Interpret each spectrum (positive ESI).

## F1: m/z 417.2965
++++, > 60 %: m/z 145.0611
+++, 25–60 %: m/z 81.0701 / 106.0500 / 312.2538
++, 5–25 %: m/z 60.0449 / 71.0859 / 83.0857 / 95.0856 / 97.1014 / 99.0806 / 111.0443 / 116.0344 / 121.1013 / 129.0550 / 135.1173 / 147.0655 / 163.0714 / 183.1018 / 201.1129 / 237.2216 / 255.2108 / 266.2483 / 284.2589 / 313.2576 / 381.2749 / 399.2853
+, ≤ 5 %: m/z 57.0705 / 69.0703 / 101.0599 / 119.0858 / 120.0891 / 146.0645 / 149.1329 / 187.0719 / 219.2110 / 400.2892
Likely formula C21H40N2O6 ([M+H]+, ion C21H41N2O6+). Likely class: Carboxylic acids and derivatives. (p = 0.97). It comes off at 308 s.
Possible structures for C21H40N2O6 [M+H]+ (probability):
- CCCCCCCCCCCCCC(O)CC(=O)NCC(=O)NC(CO)C(=O)O (in silico) 0.15
- CC(C)CCCCCCCCCCC(O)CC(=O)NCC(=O)NC(CO)C(=O)O (in silico) 0.06
- other 0.79
Fragment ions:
- 399.2853 C21H39N2O5+ (H2O lost)
- 381.2749 C21H37N2O4+ (2 H2O lost)
- 312.2538 C18H34NO3+
- 284.2589 C17H34NO2+
- 266.2483 C17H32NO+
- 255.2108 C19H27+
- 237.2216 C16H29O+
- 219.2110 C16H27+
- 201.1129 C10H17O4+
- 187.0719 C7H11N2O4+
- 183.1018 C10H15O3+
- 163.0714 C5H11N2O4+
- 145.0611 C5H9N2O3+
- 135.1173 C10H15+
- 129.0550 C6H9O3+
- 121.1013 C9H13+
- 119.0858 C9H11+
- 116.0344 C4H6NO3+
- 111.0443 C6H7O2+
- 106.0500 C3H8NO3+
- 99.0806 C6H11O+
- 97.1014 C7H13+
- 95.0856 C7H11+
- 83.0857 C6H11+
- 81.0701 C6H9+
- 71.0859 C5H11+
- 69.0703 C5H9+
- 60.0449 C2H6NO+
- 57.0705 C4H9+

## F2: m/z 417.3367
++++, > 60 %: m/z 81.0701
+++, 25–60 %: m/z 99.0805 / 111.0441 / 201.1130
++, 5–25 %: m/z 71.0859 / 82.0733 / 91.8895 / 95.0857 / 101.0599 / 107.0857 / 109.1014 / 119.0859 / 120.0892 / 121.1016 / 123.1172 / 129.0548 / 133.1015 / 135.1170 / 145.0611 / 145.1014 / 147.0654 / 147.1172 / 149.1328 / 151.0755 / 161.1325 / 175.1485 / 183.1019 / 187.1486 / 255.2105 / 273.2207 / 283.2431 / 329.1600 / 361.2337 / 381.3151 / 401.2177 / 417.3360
Composition C27H45O3+; not identified further. (p = 0.97). It comes off at 306 s.
Possible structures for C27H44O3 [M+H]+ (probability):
- 22,25-dihydroxyvitamin D3, C=C1CCC(O)CC1=CC=C1CCCC2(C)C1CCC2C(C)C(O)CCC(C)(C)O 0.10
- CCCCCC(=O)OC1CCC2(C)C(CCC3C2CCC2(C)C(C(C)=O)CCC32)C1 0.09
- CC(C)CCC(=O)C(C)(O)C1CCC2C3CCC4CC(=O)CCC4(C)C3CCC21C (in silico) 0.06
- CC1=C(CCC(C)CO)OC2CC3C4CCC5CC(O)CCC5(C)C4CCC3(C)C12 0.06
- CC(C)=CCC(O)C(C)C1CCC2C3=CCC4C(O)C(O)CCC4(C)C3CCC21C 0.04
- other 0.65
Fragment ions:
- 417.3360 C27H45O3+ precursor
- 381.3151 C27H41O+ (2 H2O lost)
- 283.2431 C21H31+
- 255.2105 C19H27+
- 187.1486 C14H19+
- 183.1019 C10H15O3+
- 175.1485 C13H19+
- 161.1325 C12H17+
- 151.0755 C9H11O2+
- 149.1328 C11H17+
- 147.1172 C11H15+
- 145.1014 C11H13+
- 135.1170 C10H15+
- 133.1015 C10H13+
- 129.0548 C6H9O3+
- 123.1172 C9H15+
- 121.1016 C9H13+
- 119.0859 C9H11+
- 111.0441 C6H7O2+
- 109.1014 C8H13+
- 107.0857 C8H11+
- 101.0599 C5H9O2+
- 99.0805 C6H11O+
- 95.0857 C7H11+
- 81.0701 C6H9+
- 71.0859 C5H11+

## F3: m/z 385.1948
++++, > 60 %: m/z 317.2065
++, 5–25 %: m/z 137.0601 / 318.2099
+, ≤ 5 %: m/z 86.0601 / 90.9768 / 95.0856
No annotation. It comes off at 320 s.

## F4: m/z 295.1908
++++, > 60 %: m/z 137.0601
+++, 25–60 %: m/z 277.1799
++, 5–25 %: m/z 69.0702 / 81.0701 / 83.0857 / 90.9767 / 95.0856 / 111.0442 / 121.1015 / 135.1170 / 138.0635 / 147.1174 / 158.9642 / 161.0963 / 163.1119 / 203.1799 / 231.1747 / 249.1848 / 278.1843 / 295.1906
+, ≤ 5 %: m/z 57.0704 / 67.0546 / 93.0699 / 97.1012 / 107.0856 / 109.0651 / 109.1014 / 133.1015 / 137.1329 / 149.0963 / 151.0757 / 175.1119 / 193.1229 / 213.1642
Composition C17H27O4+; not identified further. (p = 0.99). It comes off at 299 s.
Fragment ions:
- 295.1906 C17H27O4+ precursor
- 277.1799 C17H25O3+ (H2O lost)
- 249.1848 C16H25O2+ (CH2O2 lost)
- 231.1747 C16H23O+ (CH2O2 + H2O lost)
- 203.1799 C15H23+ (C2H4O4 lost)
- 163.1119 C11H15O+
- 161.0963 C11H13O+
- 147.1174 C11H15+
- 137.0601 C8H9O2+
- 135.1170 C10H15+
- 133.1015 C10H13+
- 121.1015 C9H13+
- 111.0442 C6H7O2+
- 109.1014 C8H13+
- 95.0856 C7H11+
- 83.0857 C6H11+
- 81.0701 C6H9+
- 69.0702 C5H9+

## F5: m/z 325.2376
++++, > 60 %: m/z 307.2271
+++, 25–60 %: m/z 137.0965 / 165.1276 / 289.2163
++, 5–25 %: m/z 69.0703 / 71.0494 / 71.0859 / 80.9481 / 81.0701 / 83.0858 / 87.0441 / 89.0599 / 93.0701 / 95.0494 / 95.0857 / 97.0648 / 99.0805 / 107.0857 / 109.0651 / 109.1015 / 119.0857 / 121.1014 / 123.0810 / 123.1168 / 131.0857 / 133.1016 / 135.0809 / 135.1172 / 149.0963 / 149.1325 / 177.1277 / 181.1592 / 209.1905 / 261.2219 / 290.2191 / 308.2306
Composition C19H33O4+; not identified further. (p = 1.00). It comes off at 313 s.
Fragment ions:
- 307.2271 C19H31O3+ (H2O lost)
- 289.2163 C19H29O2+ (2 H2O lost)
- 261.2219 C18H29O+ (CH2O2 + H2O lost)
- 209.1905 C14H25O+
- 181.1592 C12H21O+
- 177.1277 C12H17O+
- 165.1276 C11H17O+
- 149.1325 C11H17+
- 149.0963 C10H13O+
- 137.0965 C9H13O+
- 135.1172 C10H15+
- 135.0809 C9H11O+
- 133.1016 C10H13+
- 131.0857 C10H11+
- 123.1168 C9H15+
- 123.0810 C8H11O+
- 121.1014 C9H13+
- 119.0857 C9H11+
- 109.1015 C8H13+
- 109.0651 C7H9O+
- 107.0857 C8H11+
- 99.0805 C6H11O+
- 97.0648 C6H9O+
- 95.0857 C7H11+
- 95.0494 C6H7O+
- 93.0701 C7H9+
- 87.0441 C4H7O2+
- 83.0858 C6H11+
- 81.0701 C6H9+
- 71.0859 C5H11+
- 71.0494 C4H7O+
- 69.0703 C5H9+

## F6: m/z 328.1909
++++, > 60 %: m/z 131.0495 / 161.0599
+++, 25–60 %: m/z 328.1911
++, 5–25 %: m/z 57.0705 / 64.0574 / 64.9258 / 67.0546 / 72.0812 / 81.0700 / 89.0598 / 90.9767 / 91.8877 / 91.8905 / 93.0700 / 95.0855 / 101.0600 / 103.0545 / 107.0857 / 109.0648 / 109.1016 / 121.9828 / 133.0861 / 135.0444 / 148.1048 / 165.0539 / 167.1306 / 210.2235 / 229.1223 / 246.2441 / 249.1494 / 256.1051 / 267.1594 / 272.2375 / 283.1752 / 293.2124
Composition C20H26NO3+; not identified further. (p = 0.99). It comes off at 314 s.
Fragment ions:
- 328.1911 C20H26NO3+ precursor
- 249.1494 C15H21O3+ (C5H5N lost)
- 229.1223 C15H17O2+ (C5H9NO lost)
- 161.0599 C10H9O2+
- 135.0444 C8H7O2+
- 131.0495 C9H7O+
- 109.1016 C8H13+
- 109.0648 C7H9O+
- 107.0857 C8H11+
- 103.0545 C8H7+
- 101.0600 C5H9O2+
- 95.0855 C7H11+
- 93.0700 C7H9+
- 81.0700 C6H9+
- 72.0812 C4H10N+
- 67.0546 C5H7+
- 57.0705 C4H9+

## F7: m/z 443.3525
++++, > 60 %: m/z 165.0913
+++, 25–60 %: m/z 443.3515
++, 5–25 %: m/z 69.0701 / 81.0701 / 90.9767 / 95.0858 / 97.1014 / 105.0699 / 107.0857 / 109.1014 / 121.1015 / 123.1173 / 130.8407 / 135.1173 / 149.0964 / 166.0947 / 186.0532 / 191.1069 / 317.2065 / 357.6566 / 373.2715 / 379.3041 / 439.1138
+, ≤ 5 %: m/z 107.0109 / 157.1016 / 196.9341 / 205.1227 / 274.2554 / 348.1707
Composition C29H47O3+; not identified further. Likely class: Prenol lipids. (p = 1.00). It comes off at 324 s.
Possible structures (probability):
- 13'-carboxy-alpha-tocopherol, Cc1c(C)c2c(c(C)c1O)CCC(C)(CCCC(C)CCCC(C)CCCC(C)C(=O)O)O2 as [M+H-H2O]+ 0.09
- CC(C)=CCCC(C)=CCCC(C)=CCCC(C)(O)CCc1c(C)c(C)c(O)c(O)c1C as [M+H]+ 0.06
- CC(C)=CCCC(C)=CCCC(C)=CCCC(C)(O)CCc1c(C)c(O)c(C)c(C)c1O as [M+H]+ 0.06
- CC(C)=CCCC(C)=CCCC(C)=CCCC(C)(O)CCc1c(C)c(C)c(C)c(O)c1O as [M+H]+ 0.05
- other 0.74
Fragment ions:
- 443.3515 C29H47O3+ precursor
- 205.1227 C13H17O2+
- 191.1069 C12H15O2+
- 165.0913 C10H13O2+
- 157.1016 C12H13+
- 149.0964 C10H13O+
- 135.1173 C10H15+
- 123.1173 C9H15+
- 121.1015 C9H13+
- 109.1014 C8H13+
- 107.0857 C8H11+
- 105.0699 C8H9+
- 97.1014 C7H13+
- 95.0858 C7H11+
- 81.0701 C6H9+
- 69.0701 C5H9+

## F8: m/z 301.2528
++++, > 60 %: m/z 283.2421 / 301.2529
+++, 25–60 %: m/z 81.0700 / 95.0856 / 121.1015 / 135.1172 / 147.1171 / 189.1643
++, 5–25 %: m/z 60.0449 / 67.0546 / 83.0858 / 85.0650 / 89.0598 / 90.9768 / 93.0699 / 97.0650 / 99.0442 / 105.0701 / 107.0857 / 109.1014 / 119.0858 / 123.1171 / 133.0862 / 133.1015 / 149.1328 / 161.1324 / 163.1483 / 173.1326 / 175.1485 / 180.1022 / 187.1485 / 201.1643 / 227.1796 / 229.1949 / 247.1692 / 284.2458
Composition C21H33O+; not identified further. (p = 0.99). It comes off at 320 s.
Fragment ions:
- 301.2529 C21H33O+ precursor
- 283.2421 C21H31+ (H2O lost)
- 229.1949 C17H25+ (C4H8O lost)
- 227.1796 C17H23+ (C4H10O lost)
- 201.1643 C15H21+
- 189.1643 C14H21+
- 187.1485 C14H19+
- 175.1485 C13H19+
- 173.1326 C13H17+
- 163.1483 C12H19+
- 161.1324 C12H17+
- 149.1328 C11H17+
- 147.1171 C11H15+
- 135.1172 C10H15+
- 133.1015 C10H13+
- 123.1171 C9H15+
- 121.1015 C9H13+
- 119.0858 C9H11+
- 109.1014 C8H13+
- 107.0857 C8H11+
- 105.0701 C8H9+
- 97.0650 C6H9O+
- 95.0856 C7H11+
- 93.0699 C7H9+
- 85.0650 C5H9O+
- 83.0858 C6H11+
- 81.0700 C6H9+
- 67.0546 C5H7+

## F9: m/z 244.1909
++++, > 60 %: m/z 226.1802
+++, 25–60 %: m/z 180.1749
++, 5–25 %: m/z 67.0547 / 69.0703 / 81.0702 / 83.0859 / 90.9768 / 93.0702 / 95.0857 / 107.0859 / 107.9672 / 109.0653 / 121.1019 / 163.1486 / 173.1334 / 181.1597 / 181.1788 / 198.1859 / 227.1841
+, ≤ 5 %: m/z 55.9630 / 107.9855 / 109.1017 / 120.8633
Likely formula C13H25NO3 ([M+H]+, ion C13H26NO3+). (p = 0.95). It comes off at 325 s.
Possible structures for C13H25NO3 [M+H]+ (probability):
- 13-amino-13-oxotridecanoic acid, NC(=O)CCCCCCCCCCCC(=O)O (in silico) 0.13
- N-Undecanoylglycine, CCCCCCCCCCC(=O)NCC(=O)O 0.05
- other 0.82
Fragment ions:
- 226.1802 C13H24NO2+ (H2O lost)
- 198.1859 C12H24NO+ (CH2O2 lost)
- 181.1597 C12H21O+ (CH5NO2 lost)
- 180.1749 C12H22N+ (CH2O2 + H2O lost)
- 173.1334 C13H17+ (H9NO3 lost)
- 163.1486 C12H19+ (CH7NO3 lost)
- 121.1019 C9H13+
- 109.1017 C8H13+
- 109.0653 C7H9O+
- 107.0859 C8H11+
- 95.0857 C7H11+
- 93.0702 C7H9+
- 83.0859 C6H11+
- 81.0702 C6H9+
- 69.0703 C5H9+
- 67.0547 C5H7+

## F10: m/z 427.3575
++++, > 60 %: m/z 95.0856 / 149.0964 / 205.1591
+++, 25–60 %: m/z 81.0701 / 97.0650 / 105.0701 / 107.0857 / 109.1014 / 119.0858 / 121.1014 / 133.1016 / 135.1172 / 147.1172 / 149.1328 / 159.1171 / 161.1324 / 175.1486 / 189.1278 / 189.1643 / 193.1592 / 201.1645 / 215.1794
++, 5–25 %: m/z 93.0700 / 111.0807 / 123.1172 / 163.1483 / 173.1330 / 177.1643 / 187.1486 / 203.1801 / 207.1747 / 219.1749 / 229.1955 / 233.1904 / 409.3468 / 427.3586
Composition C29H47O2+; not identified further. (p = 0.99). It comes off at 327 s.
Fragment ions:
- 427.3586 C29H47O2+ precursor
- 409.3468 C29H45O+ (H2O lost)
- 233.1904 C16H25O+
- 229.1955 C17H25+
- 219.1749 C15H23O+
- 215.1794 C16H23+
- 207.1747 C14H23O+
- 205.1591 C14H21O+
- 203.1801 C15H23+
- 201.1645 C15H21+
- 193.1592 C13H21O+
- 189.1643 C14H21+
- 189.1278 C13H17O+
- 187.1486 C14H19+
- 177.1643 C13H21+
- 175.1486 C13H19+
- 173.1330 C13H17+
- 163.1483 C12H19+
- 161.1324 C12H17+
- 159.1171 C12H15+
- 149.1328 C11H17+
- 149.0964 C10H13O+
- 147.1172 C11H15+
- 135.1172 C10H15+
- 133.1016 C10H13+
- 123.1172 C9H15+
- 121.1014 C9H13+
- 119.0858 C9H11+
- 111.0807 C7H11O+
- 109.1014 C8H13+
- 107.0857 C8H11+
- 105.0701 C8H9+
- 97.0650 C6H9O+
- 95.0856 C7H11+
- 93.0700 C7H9+
- 81.0701 C6H9+

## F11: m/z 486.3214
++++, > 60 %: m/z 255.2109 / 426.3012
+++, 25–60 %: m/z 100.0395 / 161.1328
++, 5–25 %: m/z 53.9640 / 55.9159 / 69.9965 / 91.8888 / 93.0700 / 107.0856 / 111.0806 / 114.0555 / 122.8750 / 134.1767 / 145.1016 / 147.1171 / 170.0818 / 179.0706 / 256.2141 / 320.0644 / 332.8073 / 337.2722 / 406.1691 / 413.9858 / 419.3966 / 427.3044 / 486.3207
Composition C29H44NO5+; not identified further. (p = 0.93). It comes off at 326 s.
Fragment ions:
- 486.3207 C29H44NO5+ precursor
- 426.3012 C27H40NO3+ (C2H4O2 lost)
- 255.2109 C19H27+
- 179.0706 C10H11O3+
- 170.0818 C8H12NO3+
- 161.1328 C12H17+
- 147.1171 C11H15+
- 145.1016 C11H13+
- 114.0555 C5H8NO2+
- 111.0806 C7H11O+
- 107.0856 C8H11+
- 100.0395 C4H6NO2+
- 93.0700 C7H9+

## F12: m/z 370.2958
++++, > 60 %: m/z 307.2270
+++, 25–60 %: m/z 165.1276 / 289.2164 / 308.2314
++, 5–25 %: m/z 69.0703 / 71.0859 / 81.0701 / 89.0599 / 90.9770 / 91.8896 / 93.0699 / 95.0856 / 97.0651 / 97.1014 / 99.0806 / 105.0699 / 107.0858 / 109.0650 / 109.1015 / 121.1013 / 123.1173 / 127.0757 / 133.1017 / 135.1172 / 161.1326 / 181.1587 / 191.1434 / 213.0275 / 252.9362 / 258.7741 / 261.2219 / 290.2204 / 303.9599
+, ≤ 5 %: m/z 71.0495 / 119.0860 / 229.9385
Likely formula C21H36O4 ([M+NH4]+, ion C21H40NO4+). (p = 0.91). It comes off at 316 s.
Fragment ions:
- 307.2270 C19H31O3+ (C2H9NO lost)
- 289.2164 C19H29O2+ (C2H11NO2 lost)
- 261.2219 C18H29O+
- 191.1434 C13H19O+
- 181.1587 C12H21O+
- 165.1276 C11H17O+
- 161.1326 C12H17+
- 135.1172 C10H15+
- 133.1017 C10H13+
- 127.0757 C7H11O2+
- 123.1173 C9H15+
- 121.1013 C9H13+
- 119.0860 C9H11+
- 109.1015 C8H13+
- 109.0650 C7H9O+
- 107.0858 C8H11+
- 105.0699 C8H9+
- 99.0806 C6H11O+
- 97.1014 C7H13+
- 97.0651 C6H9O+
- 95.0856 C7H11+
- 93.0699 C7H9+
- 81.0701 C6H9+
- 71.0859 C5H11+
- 71.0495 C4H7O+
- 69.0703 C5H9+

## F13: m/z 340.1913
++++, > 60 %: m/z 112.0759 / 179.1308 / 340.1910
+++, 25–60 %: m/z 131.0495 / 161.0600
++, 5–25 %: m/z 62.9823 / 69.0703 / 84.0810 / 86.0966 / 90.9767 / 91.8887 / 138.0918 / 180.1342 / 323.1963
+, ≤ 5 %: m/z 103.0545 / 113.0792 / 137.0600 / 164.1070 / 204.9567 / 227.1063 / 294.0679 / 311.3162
Composition C21H26NO3+; not identified further. (p = 0.99). It comes off at 323 s.
Fragment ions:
- 340.1910 C21H26NO3+ precursor
- 227.1063 C15H15O2+
- 179.1308 C11H17NO+•
- 164.1070 C10H14NO+
- 161.0600 C10H9O2+
- 138.0918 C8H12NO+
- 137.0600 C8H9O2+
- 131.0495 C9H7O+
- 112.0759 C6H10NO+
- 86.0966 C5H12N+
- 84.0810 C5H10N+
- 69.0703 C5H9+

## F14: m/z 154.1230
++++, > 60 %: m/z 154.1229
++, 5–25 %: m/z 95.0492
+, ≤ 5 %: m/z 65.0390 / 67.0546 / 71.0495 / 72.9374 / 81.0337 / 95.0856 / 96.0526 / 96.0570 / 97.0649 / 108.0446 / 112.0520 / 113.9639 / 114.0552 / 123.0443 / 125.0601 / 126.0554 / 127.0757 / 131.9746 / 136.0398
Composition C9H16NO+; not identified further. (p = 1.00). It comes off at 300 s.
Fragment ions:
- 154.1229 C9H16NO+ precursor
- 97.0649 C6H9O+ (C3H7N lost)
- 95.0856 C7H11+ (C2H5NO lost)
- 95.0492 C6H7O+ (C3H9N lost)
- 81.0337 C5H5O+ (C4H11N lost)
- 71.0495 C4H7O+ (C5H9N lost)
- 67.0546 C5H7+ (C4H9NO lost)
- 65.0390 C5H5+ (C4H11NO lost)

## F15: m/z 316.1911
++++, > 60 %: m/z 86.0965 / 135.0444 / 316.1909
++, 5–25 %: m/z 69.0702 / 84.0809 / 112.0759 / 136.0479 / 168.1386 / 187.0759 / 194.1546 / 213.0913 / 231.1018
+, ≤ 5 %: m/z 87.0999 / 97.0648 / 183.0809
Formula C19H25NO3, ion [M+H]+. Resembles piperettine (O=C(CCCCC=Cc1ccc2c(c1)OCO2)N1CCCCC1) but not peak for peak; possibly an isomer. It comes off at 307 s.
Fragment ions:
- 316.1909 C19H26NO3+ precursor
- 231.1018 C14H15O3+ (C5H11N lost)
- 213.0913 C14H13O2+
- 194.1546 C12H20NO+
- 187.0759 C12H11O2+
- 135.0444 C8H7O2+
- 112.0759 C6H10NO+
- 86.0965 C5H12N+
- 84.0809 C5H10N+

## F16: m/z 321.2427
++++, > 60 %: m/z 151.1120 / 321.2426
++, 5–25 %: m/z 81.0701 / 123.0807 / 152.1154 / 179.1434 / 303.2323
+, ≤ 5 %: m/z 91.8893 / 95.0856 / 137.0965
Composition C20H33O3+; not identified further. (p = 1.00). It comes off at 326 s.
Fragment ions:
- 321.2426 C20H33O3+ precursor
- 303.2323 C20H31O2+ (H2O lost)
- 179.1434 C12H19O+
- 151.1120 C10H15O+
- 123.0807 C8H11O+
- 95.0856 C7H11+
- 81.0701 C6H9+

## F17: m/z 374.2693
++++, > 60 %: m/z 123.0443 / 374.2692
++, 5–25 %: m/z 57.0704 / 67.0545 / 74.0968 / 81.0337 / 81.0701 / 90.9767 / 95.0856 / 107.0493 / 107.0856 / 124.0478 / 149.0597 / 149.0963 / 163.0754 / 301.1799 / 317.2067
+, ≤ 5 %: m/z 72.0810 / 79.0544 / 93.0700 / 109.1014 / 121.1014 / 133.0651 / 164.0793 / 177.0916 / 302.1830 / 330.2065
Composition C23H36NO3+; not identified further. (p = 1.00). It comes off at 320 s.
Fragment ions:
- 374.2692 C23H36NO3+ precursor
- 301.1799 C19H25O3+ (C4H11N lost)
- 163.0754 C10H11O2+
- 149.0963 C10H13O+
- 149.0597 C9H9O2+
- 133.0651 C9H9O+
- 123.0443 C7H7O2+
- 107.0856 C8H11+
- 107.0493 C7H7O+
- 95.0856 C7H11+
- 93.0700 C7H9+
- 81.0701 C6H9+
- 81.0337 C5H5O+
- 74.0968 C4H12N+
- 67.0545 C5H7+
- 57.0704 C4H9+

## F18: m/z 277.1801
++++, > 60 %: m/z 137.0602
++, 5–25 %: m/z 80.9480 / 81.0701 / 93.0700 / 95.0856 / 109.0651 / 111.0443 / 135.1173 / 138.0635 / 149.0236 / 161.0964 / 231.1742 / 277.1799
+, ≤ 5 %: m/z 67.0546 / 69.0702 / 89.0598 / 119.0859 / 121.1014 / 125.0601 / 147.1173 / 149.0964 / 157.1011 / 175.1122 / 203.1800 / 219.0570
Composition C17H25O3+; not identified further. (p = 1.00). It comes off at 300 s.
Fragment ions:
- 277.1799 C17H25O3+ precursor
- 231.1742 C16H23O+ (CH2O2 lost)
- 203.1800 C15H23+ (C2H2O3 lost)
- 161.0964 C11H13O+
- 149.0964 C10H13O+
- 149.0236 C8H5O3+
- 137.0602 C8H9O2+
- 135.1173 C10H15+
- 125.0601 C7H9O2+
- 119.0859 C9H11+
- 111.0443 C6H7O2+
- 109.0651 C7H9O+
- 95.0856 C7H11+
- 93.0700 C7H9+
- 81.0701 C6H9+

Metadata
Source: Homo sapiens
Mass spectrometer: Q Exactive
Preparation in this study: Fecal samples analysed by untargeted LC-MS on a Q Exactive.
Material: feces
Clinical group: inflammatory bowel disease
Study: IBD Stool Samples Metabolomics
Repository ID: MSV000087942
